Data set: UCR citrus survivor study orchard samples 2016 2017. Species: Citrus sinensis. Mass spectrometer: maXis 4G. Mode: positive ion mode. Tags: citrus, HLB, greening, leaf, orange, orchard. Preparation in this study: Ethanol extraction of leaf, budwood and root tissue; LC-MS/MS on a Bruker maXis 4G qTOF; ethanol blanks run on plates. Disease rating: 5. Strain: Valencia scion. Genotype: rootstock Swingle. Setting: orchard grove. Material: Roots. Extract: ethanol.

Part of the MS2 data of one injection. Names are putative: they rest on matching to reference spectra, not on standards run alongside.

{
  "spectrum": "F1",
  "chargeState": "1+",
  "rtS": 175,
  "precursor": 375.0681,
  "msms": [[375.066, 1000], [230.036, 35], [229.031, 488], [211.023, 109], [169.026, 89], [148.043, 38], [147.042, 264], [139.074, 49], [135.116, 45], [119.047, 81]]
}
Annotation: C16H16NaO9+; most likely C16H16O9 as [M+Na]+. No structure assigned. Confidence 0.92.
Peak assignments: 375.066 precursor; 211.023 C9H7O6+; 139.074 C8H11O2+; 119.047 C6H8NaO+
Chance of each structure for C16H16O9 [M+Na]+: COC(=O)C(CC(=O)O)C(OC(=O)C=Cc1ccc(O)cc1)C(=O)O (in silico), p=10%; COC(=O)CC(C(=O)O)C(OC(=O)C=Cc1ccc(O)cc1)C(=O)O, p=9%; none of these, p=81%

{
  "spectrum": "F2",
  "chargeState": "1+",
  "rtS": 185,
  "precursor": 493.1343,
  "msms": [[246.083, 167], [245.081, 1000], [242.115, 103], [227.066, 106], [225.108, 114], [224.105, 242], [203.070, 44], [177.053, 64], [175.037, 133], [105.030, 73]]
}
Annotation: The ion is C23H25O12+. Confidence 0.98.
Peak assignments: 245.081 C14H13O4+; 203.070 C12H11O3+; 177.053 C10H9O3+; 175.037 C10H7O3+

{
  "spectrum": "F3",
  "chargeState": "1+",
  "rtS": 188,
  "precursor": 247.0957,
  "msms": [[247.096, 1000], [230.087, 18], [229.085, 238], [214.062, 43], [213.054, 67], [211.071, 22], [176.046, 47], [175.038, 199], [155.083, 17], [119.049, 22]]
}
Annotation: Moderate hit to Marmesin, CC(C)(O)C1Cc2cc3ccc(=O)oc3cc2O1; C14H14O4 as [M+H]+. The formula is firmer than the structure. Compound class: Phenylpropanoids and polyketides / Coumarins and derivatives.
Peak assignments: 247.096 precursor; 229.085 C14H13O3+ (loss of H2O); 213.054 C13H9O3+ (loss of CH6O); 175.038 C10H7O3+ (loss of C4H8O); 155.083 C12H11+ (loss of C2H4O4); 119.049 C8H7O+

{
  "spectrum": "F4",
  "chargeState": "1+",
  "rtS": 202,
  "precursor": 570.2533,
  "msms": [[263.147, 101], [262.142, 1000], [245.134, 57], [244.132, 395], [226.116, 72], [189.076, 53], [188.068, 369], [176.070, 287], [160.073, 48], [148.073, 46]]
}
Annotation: C27H40NO12+; most likely C27H39NO12 as [M+H]+. No structure assigned. Confidence 0.94.
Peak assignments: 262.142 C15H20NO3+; 244.132 C15H18NO2+; 189.076 C8H13O5+; 188.068 C11H10NO2+; 176.070 C10H10NO2+; 160.073 C10H10NO+; 148.073 C9H10NO+

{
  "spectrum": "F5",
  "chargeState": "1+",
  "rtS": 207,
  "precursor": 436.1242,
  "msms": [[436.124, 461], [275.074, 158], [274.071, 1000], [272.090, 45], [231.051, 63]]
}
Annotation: C20H22NO10+; most likely C20H21NO10 as [M+H]+. No structure assigned. Confidence 0.90.
Peak assignments: 436.124 precursor; 274.071 C14H12NO5+; 272.090 C15H14NO4+

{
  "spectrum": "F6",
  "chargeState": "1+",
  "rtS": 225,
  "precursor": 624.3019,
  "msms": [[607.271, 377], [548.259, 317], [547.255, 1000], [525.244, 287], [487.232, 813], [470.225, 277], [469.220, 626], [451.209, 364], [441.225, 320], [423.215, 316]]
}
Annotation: The ion is C31H46NO12+. Confidence 0.99.
Peak assignments: 607.271 C31H43O12+ (loss of NH3); 525.244 C30H37O8+ (loss of CH9NO4); 441.225 C26H33O6+

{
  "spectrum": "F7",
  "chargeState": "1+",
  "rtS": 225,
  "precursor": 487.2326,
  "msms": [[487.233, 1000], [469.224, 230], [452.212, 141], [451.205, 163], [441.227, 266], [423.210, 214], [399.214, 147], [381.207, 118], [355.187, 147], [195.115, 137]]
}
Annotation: The ion is C27H35O8+. Confidence 0.91.
Peak assignments: 487.233 precursor; 451.205 C27H31O6+ (loss of 2 H2O); 441.227 C26H33O6+ (loss of CH2O2); 423.210 C26H31O5+ (loss of CH2O2 + H2O); 399.214 C24H31O5+ (loss of C3H4O3); 355.187 C22H27O4+; 195.115 C15H15+

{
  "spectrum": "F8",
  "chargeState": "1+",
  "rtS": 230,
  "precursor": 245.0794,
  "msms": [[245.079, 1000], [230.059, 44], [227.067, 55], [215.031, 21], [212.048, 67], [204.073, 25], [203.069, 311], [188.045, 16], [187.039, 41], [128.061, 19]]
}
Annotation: C14H13O4+; most likely C14H12O4 as [M+H]+. No structure assigned. Confidence 0.98.
Peak assignments: 245.079 precursor; 227.067 C14H11O3+ (loss of H2O); 215.031 C12H7O4+ (loss of C2H6); 203.069 C12H11O3+ (loss of C2H2O); 187.039 C11H7O3+ (loss of C3H6O)
Chance of each structure for C14H12O4 [M+H]+: 7-methoxy-8-[(E)-3-oxobut-1-enyl]chromen-2-one, COc1ccc2ccc(=O)oc2c1C=CC(C)=O, p=6%; Suberenone, COc1cc2oc(=O)ccc2cc1C=CC(C)=O, p=6%; none of these, p=88%

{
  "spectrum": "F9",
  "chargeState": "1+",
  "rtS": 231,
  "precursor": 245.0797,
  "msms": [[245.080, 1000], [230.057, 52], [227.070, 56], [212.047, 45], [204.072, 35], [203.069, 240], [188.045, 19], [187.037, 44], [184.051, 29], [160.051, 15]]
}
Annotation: The ion is C14H13O4+. Confidence 1.00.
Peak assignments: 245.080 precursor; 227.070 C14H11O3+ (loss of H2O); 203.069 C12H11O3+ (loss of C2H2O); 187.037 C11H7O3+ (loss of C3H6O)

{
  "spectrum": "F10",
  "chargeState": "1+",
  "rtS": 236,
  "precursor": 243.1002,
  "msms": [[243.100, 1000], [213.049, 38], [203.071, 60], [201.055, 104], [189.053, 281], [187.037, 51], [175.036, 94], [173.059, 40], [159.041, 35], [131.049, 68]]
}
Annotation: The ion is C15H15O3+. Class: Coumarins and derivatives. Confidence 1.00.
Peak assignments: 243.100 precursor; 189.053 C11H9O3+ (loss of C4H6); 187.037 C11H7O3+ (loss of C4H8); 175.036 C10H7O3+ (loss of C5H8); 173.059 C11H9O2+ (loss of C4H6O); 131.049 C9H7O+

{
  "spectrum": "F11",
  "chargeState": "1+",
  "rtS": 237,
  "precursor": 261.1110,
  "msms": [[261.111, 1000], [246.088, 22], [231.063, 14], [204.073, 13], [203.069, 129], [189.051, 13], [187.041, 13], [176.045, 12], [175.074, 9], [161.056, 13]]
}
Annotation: C15H17O4+; most likely C15H16O4 as [M+H]+. No structure assigned. Confidence 0.99.
Peak assignments: 261.111 precursor; 231.063 C13H11O4+ (loss of C2H6); 203.069 C12H11O3+ (loss of C3H6O); 175.074 C11H11O2+ (loss of C4H6O2)
Chance of each structure for C15H16O4 [M+H]+: Suberenol, COc1cc2oc(=O)ccc2cc1C=CC(C)(C)O, p=22%; none of these, p=78%

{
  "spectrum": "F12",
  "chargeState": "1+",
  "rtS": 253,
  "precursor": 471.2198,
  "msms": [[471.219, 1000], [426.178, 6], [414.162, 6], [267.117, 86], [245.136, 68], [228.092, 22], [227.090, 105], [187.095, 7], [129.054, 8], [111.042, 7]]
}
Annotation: C21H36NaO10+; most likely C21H36O10 as [M+Na]+. No structure assigned. Confidence 0.95.
Peak assignments: 471.219 precursor; 267.117 C12H20NaO5+; 245.136 C12H21O5+; 227.090 C11H15O5+; 187.095 C9H15O4+; 129.054 C6H9O3+
